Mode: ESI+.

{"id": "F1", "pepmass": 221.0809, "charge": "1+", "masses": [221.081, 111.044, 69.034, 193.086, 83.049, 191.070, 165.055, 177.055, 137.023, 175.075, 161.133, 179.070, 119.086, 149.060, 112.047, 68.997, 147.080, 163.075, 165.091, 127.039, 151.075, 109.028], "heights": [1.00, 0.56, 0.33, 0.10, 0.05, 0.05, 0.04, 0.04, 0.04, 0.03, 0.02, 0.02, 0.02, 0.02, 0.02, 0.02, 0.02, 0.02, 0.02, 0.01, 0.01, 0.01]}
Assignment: Composition C12H13O4+; not identified further. RT 412 s.
Peaks: 69.034 C4H5O+; 83.049 C5H7O+; 111.044 C6H7O2+; 137.023 C7H5O3+ (C5H8O lost); 165.055 C9H9O3+ (C3H4O lost); 175.075 C11H11O2+ (CH2O2 lost); 177.055 C10H9O3+ (C2H4O lost); 191.070 C11H11O3+ (CH2O lost); 193.086 C11H13O3+ (CO lost); 221.081 C12H13O4+ (precursor)

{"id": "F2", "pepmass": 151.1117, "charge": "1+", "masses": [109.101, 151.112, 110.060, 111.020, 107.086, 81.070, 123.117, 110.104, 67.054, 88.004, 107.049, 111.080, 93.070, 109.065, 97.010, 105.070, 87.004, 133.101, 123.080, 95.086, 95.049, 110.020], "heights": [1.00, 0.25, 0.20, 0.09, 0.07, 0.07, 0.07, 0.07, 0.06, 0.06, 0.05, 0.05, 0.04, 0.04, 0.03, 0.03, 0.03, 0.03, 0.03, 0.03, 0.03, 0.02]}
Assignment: Composition C10H15O+; not identified further. RT 413 s.
Peaks: 67.054 C5H7+ (C5H8O lost); 81.070 C6H9+ (C4H6O lost); 93.070 C7H9+ (C3H6O lost); 107.049 C7H7O+ (C3H8 lost); 107.086 C8H11+ (C2H4O lost); 109.101 C8H13+ (C2H2O lost); 111.080 C7H11O+ (C3H4 lost); 123.117 C9H15+ (CO lost); 151.112 C10H15O+ (precursor)

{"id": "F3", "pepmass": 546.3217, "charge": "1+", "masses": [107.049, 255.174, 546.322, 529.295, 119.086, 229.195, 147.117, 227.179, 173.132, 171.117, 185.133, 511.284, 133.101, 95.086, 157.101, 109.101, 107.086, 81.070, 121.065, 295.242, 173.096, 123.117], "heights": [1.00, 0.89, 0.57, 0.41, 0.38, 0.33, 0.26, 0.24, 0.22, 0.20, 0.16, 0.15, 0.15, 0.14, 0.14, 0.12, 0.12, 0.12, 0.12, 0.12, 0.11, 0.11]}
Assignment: Composition C34H44NO5+; not identified further. RT 413 s.
Peaks: 81.070 C6H9+; 95.086 C7H11+; 107.049 C7H7O+; 107.086 C8H11+; 109.101 C8H13+; 119.086 C9H11+; 121.065 C8H9O+; 123.117 C9H15+; 157.101 C12H13+; 171.117 C13H15+; 173.096 C12H13O+; 173.132 C13H17+; 185.133 C14H17+; 227.179 C17H23+; 229.195 C17H25+; 255.174 C18H23O+; 295.242 C22H31+; 511.284 C34H39O4+ (H2O + NH3 lost); 529.295 C34H41O5+ (NH3 lost); 546.322 C34H44NO5+ (precursor)

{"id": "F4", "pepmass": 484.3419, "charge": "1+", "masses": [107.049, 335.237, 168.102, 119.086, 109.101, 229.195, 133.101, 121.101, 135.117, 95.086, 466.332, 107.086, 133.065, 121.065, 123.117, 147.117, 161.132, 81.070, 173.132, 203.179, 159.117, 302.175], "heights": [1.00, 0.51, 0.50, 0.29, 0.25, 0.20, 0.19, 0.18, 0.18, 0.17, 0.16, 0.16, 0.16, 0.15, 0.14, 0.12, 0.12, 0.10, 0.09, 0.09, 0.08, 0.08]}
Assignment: Composition C30H46NO4+; not identified further. RT 413 s.
Peaks: 81.070 C6H9+; 95.086 C7H11+; 107.049 C7H7O+; 107.086 C8H11+; 109.101 C8H13+; 119.086 C9H11+; 121.065 C8H9O+; 123.117 C9H15+; 133.065 C9H9O+; 159.117 C12H15+; 161.132 C12H17+; 168.102 C9H14NO2+; 173.132 C13H17+; 203.179 C15H23+; 229.195 C17H25+; 302.175 C18H24NO3+; 335.237 C24H31O+; 466.332 C30H44NO3+ (H2O lost)

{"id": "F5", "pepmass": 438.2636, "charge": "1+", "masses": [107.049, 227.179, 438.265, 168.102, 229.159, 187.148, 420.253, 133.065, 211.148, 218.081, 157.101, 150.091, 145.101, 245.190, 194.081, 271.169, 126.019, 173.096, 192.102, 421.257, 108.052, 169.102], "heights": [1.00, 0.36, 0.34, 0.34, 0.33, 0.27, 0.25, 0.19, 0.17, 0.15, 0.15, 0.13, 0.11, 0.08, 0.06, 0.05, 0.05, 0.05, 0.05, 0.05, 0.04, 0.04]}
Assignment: Ion formula probably C27H36NO4+. RT 416 s.
Peaks: 107.049 C7H7O+; 126.019 C5H4NO3+; 133.065 C9H9O+; 145.101 C11H13+; 150.091 C9H12NO+; 157.101 C12H13+; 168.102 C9H14NO2+; 169.102 C13H13+; 173.096 C12H13O+; 187.148 C14H19+; 192.102 C11H14NO2+; 194.081 C10H12NO3+; 211.148 C16H19+; 218.081 C12H12NO3+; 227.179 C17H23+; 229.159 C16H21O+; 245.190 C17H25O+; 271.169 C18H23O2+; 420.253 C27H34NO3+ (H2O lost); 438.265 C27H36NO4+ (precursor)

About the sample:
Source: Alternaria
MS platform: Q Exactive
Preparation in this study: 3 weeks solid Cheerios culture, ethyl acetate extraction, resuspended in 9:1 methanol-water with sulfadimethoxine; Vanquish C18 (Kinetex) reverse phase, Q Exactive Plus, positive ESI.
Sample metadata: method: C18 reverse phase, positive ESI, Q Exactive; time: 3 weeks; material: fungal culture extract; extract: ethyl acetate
Study: Chemical and Genetic Fungal Diversity
Keywords: LCMS, ALTERNARIA
Repository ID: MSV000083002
